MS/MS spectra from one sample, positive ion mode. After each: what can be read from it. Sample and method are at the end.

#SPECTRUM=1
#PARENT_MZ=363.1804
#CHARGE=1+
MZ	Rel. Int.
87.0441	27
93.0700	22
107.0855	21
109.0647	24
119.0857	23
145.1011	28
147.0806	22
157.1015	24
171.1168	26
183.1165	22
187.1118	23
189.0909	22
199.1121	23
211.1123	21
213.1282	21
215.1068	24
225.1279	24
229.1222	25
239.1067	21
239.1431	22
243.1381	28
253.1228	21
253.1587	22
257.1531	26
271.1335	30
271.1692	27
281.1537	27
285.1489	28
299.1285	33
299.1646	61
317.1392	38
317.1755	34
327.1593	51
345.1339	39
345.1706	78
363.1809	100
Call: Composition C20H27O6+; not identified further. Estimated probability 1.00. Elutes at 6.0 min.
Fragment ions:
  87.0441 C4H7O2+
  93.0700 C7H9+
  107.0855 C8H11+
  109.0647 C7H9O+
  119.0857 C9H11+
  145.1011 C11H13+
  147.0806 C10H11O+
  157.1015 C12H13+
  171.1168 C13H15+
  183.1165 C14H15+
  187.1118 C13H15O+
  189.0909 C12H13O2+
  199.1121 C14H15O+
  211.1123 C15H15O+
  213.1282 C15H17O+
  215.1068 C14H15O2+
  225.1279 C16H17O+
  229.1222 C15H17O2+
  239.1431 C17H19O+
  243.1381 C16H19O2+
  253.1228 C17H17O2+
  253.1587 C18H21O+
  257.1531 C17H21O2+
  271.1335 C17H19O3+ (loss of C3H8O3)
  271.1692 C18H23O2+ (loss of C2H4O4)
  281.1537 C19H21O2+ (loss of CH6O4)
  285.1489 C18H21O3+ (loss of C2H6O3)
  299.1285 C18H19O4+ (loss of C2H8O2)
  299.1646 C19H23O3+ (loss of CH2O2 + H2O)
  317.1392 C18H21O5+ (loss of C2H6O)
  317.1755 C19H25O4+ (loss of CH2O2)
  327.1593 C20H23O4+ (loss of 2 H2O)
  345.1706 C20H25O5+ (loss of H2O)
  363.1809 C20H27O6+ precursor

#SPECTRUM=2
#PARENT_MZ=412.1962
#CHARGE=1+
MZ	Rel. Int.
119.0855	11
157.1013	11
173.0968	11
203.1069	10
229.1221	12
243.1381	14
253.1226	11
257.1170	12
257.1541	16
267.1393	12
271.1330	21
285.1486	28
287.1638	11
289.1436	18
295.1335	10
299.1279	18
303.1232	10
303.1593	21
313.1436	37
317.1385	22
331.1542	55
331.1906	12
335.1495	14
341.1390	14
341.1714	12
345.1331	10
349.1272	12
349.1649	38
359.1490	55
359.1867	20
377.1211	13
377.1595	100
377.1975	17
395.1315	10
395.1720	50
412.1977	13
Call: Likely formula C20H26O8 ([M+NH4]+, ion C20H30NO8+). Estimated probability 0.99. Elutes at 5.9 min.
Fragment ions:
  119.0855 C9H11+
  157.1013 C12H13+
  173.0968 C12H13O+
  203.1069 C13H15O2+
  229.1221 C15H17O2+
  243.1381 C16H19O2+
  253.1226 C17H17O2+
  257.1541 C17H21O2+
  271.1330 C17H19O3+
  285.1486 C18H21O3+
  287.1638 C18H23O3+
  289.1436 C17H21O4+
  295.1335 C19H19O3+
  299.1279 C18H19O4+
  303.1232 C17H19O5+
  303.1593 C18H23O4+
  313.1436 C19H21O4+ (loss of CH9NO4)
  317.1385 C18H21O5+ (loss of C2H9NO3)
  331.1542 C19H23O5+ (loss of CH7NO3)
  335.1495 C18H23O6+ (loss of C2H7NO2)
  341.1390 C20H21O5+ (loss of H9NO3)
  345.1331 C19H21O6+ (loss of CH9NO2)
  349.1649 C19H25O6+ (loss of CH5NO2)
  359.1490 C20H23O6+ (loss of 2 H2O + NH3)
  377.1595 C20H25O7+ (loss of H2O + NH3)
  412.1977 C20H30NO8+ precursor

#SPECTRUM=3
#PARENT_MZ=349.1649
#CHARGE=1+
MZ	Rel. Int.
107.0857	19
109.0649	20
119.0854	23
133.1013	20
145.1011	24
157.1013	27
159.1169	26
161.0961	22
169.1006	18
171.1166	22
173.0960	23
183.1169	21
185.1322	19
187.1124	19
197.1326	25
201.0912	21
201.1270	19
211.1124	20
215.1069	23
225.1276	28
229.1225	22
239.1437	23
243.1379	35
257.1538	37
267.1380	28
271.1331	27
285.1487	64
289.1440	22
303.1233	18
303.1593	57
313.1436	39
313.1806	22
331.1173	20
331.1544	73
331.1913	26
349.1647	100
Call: Composition C19H25O6+; not identified further. Estimated probability 1.00. Elutes at 6.0 min.
Fragment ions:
  107.0857 C8H11+
  109.0649 C7H9O+
  119.0854 C9H11+
  133.1013 C10H13+
  145.1011 C11H13+
  157.1013 C12H13+
  159.1169 C12H15+
  161.0961 C11H13O+
  169.1006 C13H13+
  171.1166 C13H15+
  173.0960 C12H13O+
  183.1169 C14H15+
  185.1322 C14H17+
  187.1124 C13H15O+
  197.1326 C15H17+
  201.0912 C13H13O2+
  201.1270 C14H17O+
  211.1124 C15H15O+
  215.1069 C14H15O2+
  225.1276 C16H17O+
  229.1225 C15H17O2+
  239.1437 C17H19O+
  243.1379 C16H19O2+
  257.1538 C17H21O2+ (loss of C2H4O4)
  267.1380 C18H19O2+ (loss of CH6O4)
  271.1331 C17H19O3+ (loss of C2H6O3)
  285.1487 C18H21O3+ (loss of CH2O2 + H2O)
  289.1440 C17H21O4+ (loss of C2H4O2)
  303.1233 C17H19O5+ (loss of C2H6O)
  303.1593 C18H23O4+ (loss of CH2O2)
  313.1436 C19H21O4+ (loss of 2 H2O)
  331.1544 C19H23O5+ (loss of H2O)
  349.1647 C19H25O6+ precursor

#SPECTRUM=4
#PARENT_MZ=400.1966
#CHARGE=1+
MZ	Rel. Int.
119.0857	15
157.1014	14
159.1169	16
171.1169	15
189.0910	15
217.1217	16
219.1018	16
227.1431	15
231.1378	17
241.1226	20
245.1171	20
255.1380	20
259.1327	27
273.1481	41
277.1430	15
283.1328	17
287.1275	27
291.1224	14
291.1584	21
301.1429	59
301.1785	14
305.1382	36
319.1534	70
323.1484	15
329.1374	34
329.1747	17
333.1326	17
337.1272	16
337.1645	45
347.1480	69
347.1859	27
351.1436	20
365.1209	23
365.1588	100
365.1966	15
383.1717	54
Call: Likely formula C19H26O8 ([M+NH4]+, ion C19H30NO8+). Estimated probability 0.96. Elutes at 6.0 min.
Fragment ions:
  119.0857 C9H11+
  157.1014 C12H13+
  159.1169 C12H15+
  171.1169 C13H15+
  189.0910 C12H13O2+
  217.1217 C14H17O2+
  219.1018 C13H15O3+
  227.1431 C16H19O+
  231.1378 C15H19O2+
  241.1226 C16H17O2+
  255.1380 C17H19O2+
  259.1327 C16H19O3+
  273.1481 C17H21O3+
  277.1430 C16H21O4+
  283.1328 C18H19O3+
  287.1275 C17H19O4+
  291.1224 C16H19O5+
  291.1584 C17H23O4+
  301.1429 C18H21O4+ (loss of CH9NO4)
  305.1382 C17H21O5+ (loss of C2H9NO3)
  319.1534 C18H23O5+ (loss of CH7NO3)
  323.1484 C17H23O6+ (loss of C2H7NO2)
  333.1326 C18H21O6+ (loss of CH9NO2)
  337.1645 C18H25O6+ (loss of CH5NO2)
  347.1480 C19H23O6+ (loss of 2 H2O + NH3)
  351.1436 C18H23O7+ (loss of CH7NO)
  365.1588 C19H25O7+ (loss of H2O + NH3)

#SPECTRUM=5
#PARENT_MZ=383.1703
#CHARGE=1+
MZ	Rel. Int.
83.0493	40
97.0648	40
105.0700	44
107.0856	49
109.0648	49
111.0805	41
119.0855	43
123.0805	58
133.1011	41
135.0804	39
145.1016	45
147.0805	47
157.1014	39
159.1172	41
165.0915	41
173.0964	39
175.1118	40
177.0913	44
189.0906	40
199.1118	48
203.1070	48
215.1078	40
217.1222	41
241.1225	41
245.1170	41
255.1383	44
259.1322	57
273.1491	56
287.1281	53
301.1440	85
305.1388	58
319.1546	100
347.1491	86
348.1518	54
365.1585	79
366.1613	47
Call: Composition C19H27O8+; not identified further. Estimated probability 1.00. Elutes at 6.0 min.
Fragment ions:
  83.0493 C5H7O+
  97.0648 C6H9O+
  105.0700 C8H9+
  107.0856 C8H11+
  109.0648 C7H9O+
  111.0805 C7H11O+
  119.0855 C9H11+
  133.1011 C10H13+
  135.0804 C9H11O+
  145.1016 C11H13+
  147.0805 C10H11O+
  157.1014 C12H13+
  159.1172 C12H15+
  165.0915 C10H13O2+
  173.0964 C12H13O+
  175.1118 C12H15O+
  177.0913 C11H13O2+
  189.0906 C12H13O2+
  199.1118 C14H15O+
  203.1070 C13H15O2+
  215.1078 C14H15O2+
  217.1222 C14H17O2+
  241.1225 C16H17O2+
  245.1170 C15H17O3+
  255.1383 C17H19O2+
  259.1322 C16H19O3+
  273.1491 C17H21O3+
  287.1281 C17H19O4+ (loss of C2H8O4)
  301.1440 C18H21O4+ (loss of CH6O4)
  305.1388 C17H21O5+ (loss of C2H6O3)
  319.1546 C18H23O5+ (loss of CH2O2 + H2O)
  347.1491 C19H23O6+ (loss of 2 H2O)

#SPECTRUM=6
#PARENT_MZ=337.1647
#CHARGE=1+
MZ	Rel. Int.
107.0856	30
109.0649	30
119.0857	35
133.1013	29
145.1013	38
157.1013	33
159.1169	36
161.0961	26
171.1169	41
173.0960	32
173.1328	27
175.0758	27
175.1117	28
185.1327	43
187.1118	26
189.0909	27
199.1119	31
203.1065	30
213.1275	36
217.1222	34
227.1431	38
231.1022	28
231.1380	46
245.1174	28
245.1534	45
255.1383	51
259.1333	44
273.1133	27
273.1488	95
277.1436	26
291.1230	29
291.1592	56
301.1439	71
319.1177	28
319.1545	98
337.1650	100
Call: Composition C18H25O6+; not identified further. Estimated probability 1.00. Elutes at 6.0 min.
Fragment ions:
  107.0856 C8H11+
  109.0649 C7H9O+
  119.0857 C9H11+
  133.1013 C10H13+
  145.1013 C11H13+
  157.1013 C12H13+
  159.1169 C12H15+
  161.0961 C11H13O+
  171.1169 C13H15+
  173.0960 C12H13O+
  173.1328 C13H17+
  175.0758 C11H11O2+
  175.1117 C12H15O+
  185.1327 C14H17+
  187.1118 C13H15O+
  189.0909 C12H13O2+
  199.1119 C14H15O+
  203.1065 C13H15O2+
  213.1275 C15H17O+
  217.1222 C14H17O2+
  227.1431 C16H19O+
  231.1022 C14H15O3+
  231.1380 C15H19O2+
  245.1174 C15H17O3+ (loss of C3H8O3)
  245.1534 C16H21O2+ (loss of C2H4O4)
  255.1383 C17H19O2+ (loss of CH6O4)
  259.1333 C16H19O3+ (loss of C2H6O3)
  273.1488 C17H21O3+ (loss of CH2O2 + H2O)
  277.1436 C16H21O4+ (loss of C2H4O2)
  291.1230 C16H19O5+ (loss of C2H6O)
  291.1592 C17H23O4+ (loss of CH2O2)
  301.1439 C18H21O4+ (loss of 2 H2O)
  319.1545 C18H23O5+ (loss of H2O)
  337.1650 C18H25O6+ precursor

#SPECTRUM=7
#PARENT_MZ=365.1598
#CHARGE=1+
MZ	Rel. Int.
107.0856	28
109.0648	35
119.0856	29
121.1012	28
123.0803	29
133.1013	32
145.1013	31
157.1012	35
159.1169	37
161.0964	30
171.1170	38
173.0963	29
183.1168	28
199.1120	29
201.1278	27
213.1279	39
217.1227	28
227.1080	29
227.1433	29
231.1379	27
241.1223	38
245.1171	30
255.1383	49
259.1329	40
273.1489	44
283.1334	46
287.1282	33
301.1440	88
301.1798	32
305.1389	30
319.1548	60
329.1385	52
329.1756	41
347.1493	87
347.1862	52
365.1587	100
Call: Composition C19H25O7+; not identified further. Estimated probability 1.00. Elutes at 6.1 min.
Fragment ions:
  107.0856 C8H11+
  109.0648 C7H9O+
  119.0856 C9H11+
  133.1013 C10H13+
  145.1013 C11H13+
  157.1012 C12H13+
  159.1169 C12H15+
  161.0964 C11H13O+
  171.1170 C13H15+
  173.0963 C12H13O+
  183.1168 C14H15+
  199.1120 C14H15O+
  201.1278 C14H17O+
  213.1279 C15H17O+
  217.1227 C14H17O2+
  227.1433 C16H19O+
  231.1379 C15H19O2+
  241.1223 C16H17O2+
  245.1171 C15H17O3+
  255.1383 C17H19O2+
  259.1329 C16H19O3+
  273.1489 C17H21O3+ (loss of C2H4O4)
  283.1334 C18H19O3+ (loss of CH6O4)
  287.1282 C17H19O4+ (loss of C2H6O3)
  301.1440 C18H21O4+ (loss of CH2O2 + H2O)
  305.1389 C17H21O5+ (loss of C2H4O2)
  319.1548 C18H23O5+ (loss of CH2O2)
  329.1385 C19H21O5+ (loss of 2 H2O)
  347.1493 C19H23O6+ (loss of H2O)
  365.1587 C19H25O7+ precursor

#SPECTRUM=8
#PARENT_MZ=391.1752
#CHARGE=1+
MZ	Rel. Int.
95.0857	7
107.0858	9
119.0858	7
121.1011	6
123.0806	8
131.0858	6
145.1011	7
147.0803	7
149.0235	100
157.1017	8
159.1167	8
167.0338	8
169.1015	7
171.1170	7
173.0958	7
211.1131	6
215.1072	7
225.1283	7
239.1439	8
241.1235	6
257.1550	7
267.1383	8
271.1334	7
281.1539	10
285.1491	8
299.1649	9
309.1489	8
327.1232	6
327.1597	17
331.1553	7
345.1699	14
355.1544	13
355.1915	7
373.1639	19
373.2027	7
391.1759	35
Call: Likely formula C21H26O7 ([M+H]+, ion C21H27O7+). Estimated probability 0.80. Elutes at 6.0 min.
Fragment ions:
  95.0857 C7H11+
  107.0858 C8H11+
  119.0858 C9H11+
  131.0858 C10H11+
  145.1011 C11H13+
  147.0803 C10H11O+
  149.0235 C8H5O3+
  157.1017 C12H13+
  159.1167 C12H15+
  167.0338 C8H7O4+
  169.1015 C13H13+
  171.1170 C13H15+
  173.0958 C12H13O+
  215.1072 C14H15O2+
  225.1283 C16H17O+
  239.1439 C17H19O+
  267.1383 C18H19O2+
  271.1334 C17H19O3+
  281.1539 C19H21O2+
  285.1491 C18H21O3+
  299.1649 C19H23O3+ (loss of C2H4O4)
  309.1489 C20H21O3+ (loss of CH6O4)
  327.1232 C19H19O5+ (loss of C2H8O2)
  327.1597 C20H23O4+ (loss of CH2O2 + H2O)
  345.1699 C20H25O5+ (loss of CH2O2)
  355.1544 C21H23O5+ (loss of 2 H2O)
  373.1639 C21H25O6+ (loss of H2O)
  391.1759 C21H27O7+ precursor

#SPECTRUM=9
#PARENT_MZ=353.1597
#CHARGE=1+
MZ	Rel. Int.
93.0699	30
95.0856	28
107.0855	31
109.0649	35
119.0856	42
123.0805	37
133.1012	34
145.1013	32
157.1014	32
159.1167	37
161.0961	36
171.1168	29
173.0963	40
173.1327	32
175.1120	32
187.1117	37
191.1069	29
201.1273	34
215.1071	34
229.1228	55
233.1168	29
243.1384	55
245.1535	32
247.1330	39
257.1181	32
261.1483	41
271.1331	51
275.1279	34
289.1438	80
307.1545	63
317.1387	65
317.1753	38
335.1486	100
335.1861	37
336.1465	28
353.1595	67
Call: Likely formula C18H24O7 ([M+H]+, ion C18H25O7+). Estimated probability 0.89. Elutes at 6.1 min.
Fragment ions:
  93.0699 C7H9+
  95.0856 C7H11+
  107.0855 C8H11+
  109.0649 C7H9O+
  119.0856 C9H11+
  133.1012 C10H13+
  145.1013 C11H13+
  157.1014 C12H13+
  159.1167 C12H15+
  161.0961 C11H13O+
  171.1168 C13H15+
  173.0963 C12H13O+
  173.1327 C13H17+
  175.1120 C12H15O+
  187.1117 C13H15O+
  191.1069 C12H15O2+
  201.1273 C14H17O+
  215.1071 C14H15O2+
  229.1228 C15H17O2+
  233.1168 C14H17O3+
  243.1384 C16H19O2+
  245.1535 C16H21O2+
  247.1330 C15H19O3+
  257.1181 C16H17O3+ (loss of C2H8O4)
  261.1483 C16H21O3+ (loss of C2H4O4)
  271.1331 C17H19O3+ (loss of CH6O4)
  275.1279 C16H19O4+ (loss of C2H6O3)
  289.1438 C17H21O4+ (loss of CH2O2 + H2O)
  307.1545 C17H23O5+ (loss of CH2O2)
  317.1387 C18H21O5+ (loss of 2 H2O)
  335.1486 C18H23O6+ (loss of H2O)
  353.1595 C18H25O7+ precursor

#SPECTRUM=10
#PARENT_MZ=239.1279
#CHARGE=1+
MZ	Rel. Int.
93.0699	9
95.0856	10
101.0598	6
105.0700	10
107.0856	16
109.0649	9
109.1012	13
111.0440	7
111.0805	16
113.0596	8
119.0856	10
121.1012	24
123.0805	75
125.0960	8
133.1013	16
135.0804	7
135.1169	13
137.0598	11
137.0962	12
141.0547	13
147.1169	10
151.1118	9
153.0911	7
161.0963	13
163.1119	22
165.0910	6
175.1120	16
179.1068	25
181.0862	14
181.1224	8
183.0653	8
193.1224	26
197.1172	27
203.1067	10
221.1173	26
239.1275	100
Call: Likely formula C13H18O4 ([M+H]+, ion C13H19O4+). Estimated probability 0.79. Elutes at 6.0 min.
Fragment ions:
  93.0699 C7H9+
  95.0856 C7H11+
  101.0598 C5H9O2+
  105.0700 C8H9+
  107.0856 C8H11+
  109.0649 C7H9O+
  109.1012 C8H13+
  111.0440 C6H7O2+
  111.0805 C7H11O+
  113.0596 C6H9O2+
  119.0856 C9H11+
  125.0960 C8H13O+
  133.1013 C10H13+
  135.0804 C9H11O+
  135.1169 C10H15+
  137.0598 C8H9O2+
  137.0962 C9H13O+
  141.0547 C7H9O3+ (loss of C6H10O)
  147.1169 C11H15+ (loss of C2H4O4)
  151.1118 C10H15O+ (loss of C3H4O3)
  153.0911 C9H13O2+ (loss of C4H6O2)
  161.0963 C11H13O+ (loss of C2H6O3)
  163.1119 C11H15O+ (loss of C2H4O3)
  165.0910 C10H13O2+ (loss of C3H6O2)
  175.1120 C12H15O+ (loss of CH2O2 + H2O)
  179.1068 C11H15O2+ (loss of C2H4O2)
  181.0862 C10H13O3+ (loss of C3H6O)
  181.1224 C11H17O2+ (loss of C2H2O2)
  183.0653 C9H11O4+ (loss of C4H8)
  193.1224 C12H17O2+ (loss of CH2O2)
  197.1172 C11H17O3+ (loss of C2H2O)
  203.1067 C13H15O2+ (loss of 2 H2O)
  221.1173 C13H17O3+ (loss of H2O)
  239.1275 C13H19O4+ precursor

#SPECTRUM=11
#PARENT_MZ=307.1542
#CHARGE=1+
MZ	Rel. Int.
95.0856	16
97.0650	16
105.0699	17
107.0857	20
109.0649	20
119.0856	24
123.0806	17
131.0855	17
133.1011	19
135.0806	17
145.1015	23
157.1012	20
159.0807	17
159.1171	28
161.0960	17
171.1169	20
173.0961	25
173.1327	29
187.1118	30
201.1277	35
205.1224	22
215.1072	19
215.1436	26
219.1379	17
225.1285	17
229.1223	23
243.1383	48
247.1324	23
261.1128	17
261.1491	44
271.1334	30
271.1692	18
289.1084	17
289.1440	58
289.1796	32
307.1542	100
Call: Composition C17H23O5+; not identified further. Estimated probability 1.00. Elutes at 6.1 min.
Fragment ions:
  95.0856 C7H11+
  97.0650 C6H9O+
  105.0699 C8H9+
  107.0857 C8H11+
  109.0649 C7H9O+
  119.0856 C9H11+
  131.0855 C10H11+
  133.1011 C10H13+
  135.0806 C9H11O+
  145.1015 C11H13+
  157.1012 C12H13+
  159.0807 C11H11O+
  159.1171 C12H15+
  161.0960 C11H13O+
  171.1169 C13H15+
  173.0961 C12H13O+
  173.1327 C13H17+
  187.1118 C13H15O+
  201.1277 C14H17O+
  205.1224 C13H17O2+
  215.1072 C14H15O2+ (loss of C3H8O3)
  215.1436 C15H19O+ (loss of C2H4O4)
  219.1379 C14H19O2+ (loss of C3H4O3)
  229.1223 C15H17O2+ (loss of C2H6O3)
  243.1383 C16H19O2+ (loss of CH2O2 + H2O)
  247.1324 C15H19O3+ (loss of C2H4O2)
  261.1128 C15H17O4+ (loss of C2H6O)
  261.1491 C16H21O3+ (loss of CH2O2)
  271.1334 C17H19O3+ (loss of 2 H2O)
  289.1440 C17H21O4+ (loss of H2O)
  307.1542 C17H23O5+ precursor

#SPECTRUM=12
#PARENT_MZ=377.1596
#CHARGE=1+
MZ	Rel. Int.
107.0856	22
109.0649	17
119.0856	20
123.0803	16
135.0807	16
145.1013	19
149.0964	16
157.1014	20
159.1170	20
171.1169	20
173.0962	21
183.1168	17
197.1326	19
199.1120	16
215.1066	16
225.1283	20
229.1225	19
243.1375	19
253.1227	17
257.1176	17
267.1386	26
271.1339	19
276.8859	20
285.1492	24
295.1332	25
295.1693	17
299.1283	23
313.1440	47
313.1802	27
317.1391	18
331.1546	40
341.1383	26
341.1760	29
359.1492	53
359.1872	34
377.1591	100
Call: Composition C20H25O7+; not identified further. Estimated probability 1.00. Elutes at 6.1 min.
Fragment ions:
  107.0856 C8H11+
  109.0649 C7H9O+
  119.0856 C9H11+
  135.0807 C9H11O+
  145.1013 C11H13+
  149.0964 C10H13O+
  157.1014 C12H13+
  159.1170 C12H15+
  171.1169 C13H15+
  173.0962 C12H13O+
  183.1168 C14H15+
  197.1326 C15H17+
  199.1120 C14H15O+
  215.1066 C14H15O2+
  225.1283 C16H17O+
  229.1225 C15H17O2+
  243.1375 C16H19O2+
  253.1227 C17H17O2+
  257.1176 C16H17O3+
  267.1386 C18H19O2+
  271.1339 C17H19O3+
  285.1492 C18H21O3+ (loss of C2H4O4)
  295.1332 C19H19O3+ (loss of CH6O4)
  299.1283 C18H19O4+ (loss of C2H6O3)
  313.1440 C19H21O4+ (loss of CH2O2 + H2O)
  317.1391 C18H21O5+ (loss of C2H4O2)
  331.1546 C19H23O5+ (loss of CH2O2)
  341.1383 C20H21O5+ (loss of 2 H2O)
  359.1492 C20H23O6+ (loss of H2O)
  377.1591 C20H25O7+ precursor

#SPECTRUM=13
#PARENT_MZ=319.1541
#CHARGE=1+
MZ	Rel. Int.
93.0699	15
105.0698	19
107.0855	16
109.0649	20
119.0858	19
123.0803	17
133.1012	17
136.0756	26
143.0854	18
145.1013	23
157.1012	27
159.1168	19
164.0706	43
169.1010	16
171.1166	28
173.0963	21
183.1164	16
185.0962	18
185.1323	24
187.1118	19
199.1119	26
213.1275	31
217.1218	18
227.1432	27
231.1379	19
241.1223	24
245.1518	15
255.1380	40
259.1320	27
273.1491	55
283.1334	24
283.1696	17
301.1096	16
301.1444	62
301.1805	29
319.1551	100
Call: Composition C18H23O5+; not identified further. Estimated probability 1.00. Elutes at 5.9 min.
Fragment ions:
  93.0699 C7H9+
  105.0698 C8H9+
  107.0855 C8H11+
  109.0649 C7H9O+
  119.0858 C9H11+
  133.1012 C10H13+
  143.0854 C11H11+
  145.1013 C11H13+
  157.1012 C12H13+
  159.1168 C12H15+
  169.1010 C13H13+
  171.1166 C13H15+
  173.0963 C12H13O+
  183.1164 C14H15+
  185.0962 C13H13O+
  185.1323 C14H17+
  187.1118 C13H15O+
  199.1119 C14H15O+
  213.1275 C15H17O+
  217.1218 C14H17O2+
  227.1432 C16H19O+ (loss of C2H4O4)
  231.1379 C15H19O2+ (loss of C3H4O3)
  241.1223 C16H17O2+ (loss of C2H6O3)
  255.1380 C17H19O2+ (loss of CH2O2 + H2O)
  259.1320 C16H19O3+ (loss of C2H4O2)
  273.1491 C17H21O3+ (loss of CH2O2)
  283.1334 C18H19O3+ (loss of 2 H2O)
  301.1444 C18H21O4+ (loss of H2O)
  319.1551 C18H23O5+ precursor

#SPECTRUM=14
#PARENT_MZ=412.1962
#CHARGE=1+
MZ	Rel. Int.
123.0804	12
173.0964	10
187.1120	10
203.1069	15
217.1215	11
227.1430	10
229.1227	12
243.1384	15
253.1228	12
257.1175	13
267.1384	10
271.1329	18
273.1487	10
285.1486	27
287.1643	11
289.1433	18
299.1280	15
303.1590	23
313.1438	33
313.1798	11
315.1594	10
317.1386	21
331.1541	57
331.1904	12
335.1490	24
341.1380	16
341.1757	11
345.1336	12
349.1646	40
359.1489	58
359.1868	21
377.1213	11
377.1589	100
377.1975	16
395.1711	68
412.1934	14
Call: Likely formula C20H26O8 ([M+NH4]+, ion C20H30NO8+). Estimated probability 0.98. Elutes at 6.0 min.
Fragment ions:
  173.0964 C12H13O+
  187.1120 C13H15O+
  203.1069 C13H15O2+
  217.1215 C14H17O2+
  227.1430 C16H19O+
  229.1227 C15H17O2+
  243.1384 C16H19O2+
  253.1228 C17H17O2+
  267.1384 C18H19O2+
  271.1329 C17H19O3+
  273.1487 C17H21O3+
  285.1486 C18H21O3+
  287.1643 C18H23O3+
  289.1433 C17H21O4+
  299.1280 C18H19O4+
  303.1590 C18H23O4+
  313.1438 C19H21O4+ (loss of CH9NO4)
  315.1594 C19H23O4+ (loss of CH7NO4)
  317.1386 C18H21O5+ (loss of C2H9NO3)
  331.1541 C19H23O5+ (loss of CH7NO3)
  335.1490 C18H23O6+ (loss of C2H7NO2)
  341.1380 C20H21O5+ (loss of H9NO3)
  345.1336 C19H21O6+ (loss of CH9NO2)
  349.1646 C19H25O6+ (loss of CH5NO2)
  359.1489 C20H23O6+ (loss of 2 H2O + NH3)
  377.1589 C20H25O7+ (loss of H2O + NH3)
  395.1711 C20H27O8+ (loss of NH3)
  412.1934 C20H30NO8+ precursor

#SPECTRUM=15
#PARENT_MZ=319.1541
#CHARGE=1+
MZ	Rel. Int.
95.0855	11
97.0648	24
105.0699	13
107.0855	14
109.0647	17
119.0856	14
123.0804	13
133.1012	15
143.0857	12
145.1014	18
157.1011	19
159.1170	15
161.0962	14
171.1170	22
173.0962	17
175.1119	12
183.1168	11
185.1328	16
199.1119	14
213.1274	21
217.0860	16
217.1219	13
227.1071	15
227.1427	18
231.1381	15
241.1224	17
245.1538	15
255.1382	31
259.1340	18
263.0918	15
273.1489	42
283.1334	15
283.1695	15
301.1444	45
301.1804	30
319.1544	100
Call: Composition C18H23O5+; not identified further. Estimated probability 1.00. Elutes at 6.1 min.
Fragment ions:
  95.0855 C7H11+
  97.0648 C6H9O+
  105.0699 C8H9+
  107.0855 C8H11+
  109.0647 C7H9O+
  119.0856 C9H11+
  133.1012 C10H13+
  143.0857 C11H11+
  145.1014 C11H13+
  157.1011 C12H13+
  159.1170 C12H15+
  161.0962 C11H13O+
  171.1170 C13H15+
  173.0962 C12H13O+
  175.1119 C12H15O+
  183.1168 C14H15+
  185.1328 C14H17+
  199.1119 C14H15O+
  213.1274 C15H17O+
  217.0860 C13H13O3+
  217.1219 C14H17O2+
  227.1071 C15H15O2+ (loss of C3H8O3)
  227.1427 C16H19O+ (loss of C2H4O4)
  231.1381 C15H19O2+ (loss of C3H4O3)
  241.1224 C16H17O2+ (loss of C2H6O3)
  245.1538 C16H21O2+ (loss of C2H2O3)
  255.1382 C17H19O2+ (loss of CH2O2 + H2O)
  259.1340 C16H19O3+ (loss of C2H4O2)
  263.0918 C14H15O5+ (loss of C4H8)
  273.1489 C17H21O3+ (loss of CH2O2)
  283.1334 C18H19O3+ (loss of 2 H2O)
  301.1444 C18H21O4+ (loss of H2O)
  319.1544 C18H23O5+ precursor

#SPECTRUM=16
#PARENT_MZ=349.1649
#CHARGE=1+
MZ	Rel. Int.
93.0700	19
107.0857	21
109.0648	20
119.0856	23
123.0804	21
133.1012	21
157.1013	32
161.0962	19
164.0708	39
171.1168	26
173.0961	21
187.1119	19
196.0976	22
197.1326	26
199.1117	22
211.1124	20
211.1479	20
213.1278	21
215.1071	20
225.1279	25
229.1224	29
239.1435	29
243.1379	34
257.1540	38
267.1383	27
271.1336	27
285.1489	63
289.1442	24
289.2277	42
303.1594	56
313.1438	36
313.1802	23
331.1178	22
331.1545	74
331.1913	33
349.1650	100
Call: Composition C19H25O6+; not identified further. Estimated probability 1.00. Elutes at 6.1 min.
Fragment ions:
  93.0700 C7H9+
  107.0857 C8H11+
  109.0648 C7H9O+
  119.0856 C9H11+
  133.1012 C10H13+
  157.1013 C12H13+
  161.0962 C11H13O+
  171.1168 C13H15+
  173.0961 C12H13O+
  187.1119 C13H15O+
  197.1326 C15H17+
  199.1117 C14H15O+
  211.1124 C15H15O+
  211.1479 C16H19+
  213.1278 C15H17O+
  215.1071 C14H15O2+
  225.1279 C16H17O+
  229.1224 C15H17O2+
  239.1435 C17H19O+
  243.1379 C16H19O2+
  257.1540 C17H21O2+ (loss of C2H4O4)
  267.1383 C18H19O2+ (loss of CH6O4)
  271.1336 C17H19O3+ (loss of C2H6O3)
  285.1489 C18H21O3+ (loss of CH2O2 + H2O)
  289.1442 C17H21O4+ (loss of C2H4O2)
  303.1594 C18H23O4+ (loss of CH2O2)
  313.1438 C19H21O4+ (loss of 2 H2O)
  331.1545 C19H23O5+ (loss of H2O)
  349.1650 C19H25O6+ precursor

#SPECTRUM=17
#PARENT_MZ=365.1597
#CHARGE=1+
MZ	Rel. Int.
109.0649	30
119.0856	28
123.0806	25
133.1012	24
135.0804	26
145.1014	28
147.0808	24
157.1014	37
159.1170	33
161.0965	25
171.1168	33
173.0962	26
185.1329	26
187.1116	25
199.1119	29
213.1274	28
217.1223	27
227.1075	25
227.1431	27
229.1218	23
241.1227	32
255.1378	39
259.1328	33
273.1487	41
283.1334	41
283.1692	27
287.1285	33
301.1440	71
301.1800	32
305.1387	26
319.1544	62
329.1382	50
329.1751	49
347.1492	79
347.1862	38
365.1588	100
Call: Composition C19H25O7+; not identified further. Estimated probability 1.00. Elutes at 6.0 min.
Fragment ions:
  109.0649 C7H9O+
  119.0856 C9H11+
  133.1012 C10H13+
  135.0804 C9H11O+
  145.1014 C11H13+
  147.0808 C10H11O+
  157.1014 C12H13+
  159.1170 C12H15+
  161.0965 C11H13O+
  171.1168 C13H15+
  173.0962 C12H13O+
  185.1329 C14H17+
  187.1116 C13H15O+
  199.1119 C14H15O+
  213.1274 C15H17O+
  217.1223 C14H17O2+
  227.1075 C15H15O2+
  227.1431 C16H19O+
  229.1218 C15H17O2+
  241.1227 C16H17O2+
  255.1378 C17H19O2+
  259.1328 C16H19O3+
  273.1487 C17H21O3+ (loss of C2H4O4)
  283.1334 C18H19O3+ (loss of CH6O4)
  287.1285 C17H19O4+ (loss of C2H6O3)
  301.1440 C18H21O4+ (loss of CH2O2 + H2O)
  305.1387 C17H21O5+ (loss of C2H4O2)
  319.1544 C18H23O5+ (loss of CH2O2)
  329.1382 C19H21O5+ (loss of 2 H2O)
  347.1492 C19H23O6+ (loss of H2O)
  365.1588 C19H25O7+ precursor

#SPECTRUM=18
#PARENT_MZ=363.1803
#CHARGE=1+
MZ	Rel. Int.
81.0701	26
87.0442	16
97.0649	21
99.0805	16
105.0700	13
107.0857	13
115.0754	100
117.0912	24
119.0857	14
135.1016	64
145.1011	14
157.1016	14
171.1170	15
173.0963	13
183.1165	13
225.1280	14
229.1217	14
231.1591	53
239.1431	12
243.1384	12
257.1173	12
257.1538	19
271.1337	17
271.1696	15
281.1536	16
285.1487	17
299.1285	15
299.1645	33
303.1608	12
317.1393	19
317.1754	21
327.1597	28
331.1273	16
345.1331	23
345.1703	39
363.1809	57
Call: Composition C20H27O6+; not identified further. Estimated probability 1.00. Elutes at 6.1 min.
Fragment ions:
  81.0701 C6H9+
  87.0442 C4H7O2+
  97.0649 C6H9O+
  99.0805 C6H11O+
  105.0700 C8H9+
  107.0857 C8H11+
  115.0754 C6H11O2+
  117.0912 C6H13O2+
  119.0857 C9H11+
  135.1016 C6H15O3+
  145.1011 C11H13+
  157.1016 C12H13+
  171.1170 C13H15+
  173.0963 C12H13O+
  183.1165 C14H15+
  225.1280 C16H17O+
  229.1217 C15H17O2+
  231.1591 C12H23O4+
  239.1431 C17H19O+
  243.1384 C16H19O2+
  257.1173 C16H17O3+
  257.1538 C17H21O2+
  271.1337 C17H19O3+ (loss of C3H8O3)
  271.1696 C18H23O2+ (loss of C2H4O4)
  281.1536 C19H21O2+ (loss of CH6O4)
  285.1487 C18H21O3+ (loss of C2H6O3)
  299.1285 C18H19O4+ (loss of C2H8O2)
  299.1645 C19H23O3+ (loss of CH2O2 + H2O)
  317.1393 C18H21O5+ (loss of C2H6O)
  317.1754 C19H25O4+ (loss of CH2O2)
  327.1597 C20H23O4+ (loss of 2 H2O)
  345.1703 C20H25O5+ (loss of H2O)
  363.1809 C20H27O6+ precursor

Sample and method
Source given for the study: environmental samples
Mass spectrometer: Q Exactive
Run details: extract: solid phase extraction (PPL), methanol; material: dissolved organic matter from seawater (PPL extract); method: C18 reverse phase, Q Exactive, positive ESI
Data set: Lab ETNP 2017 and 2018
Accession: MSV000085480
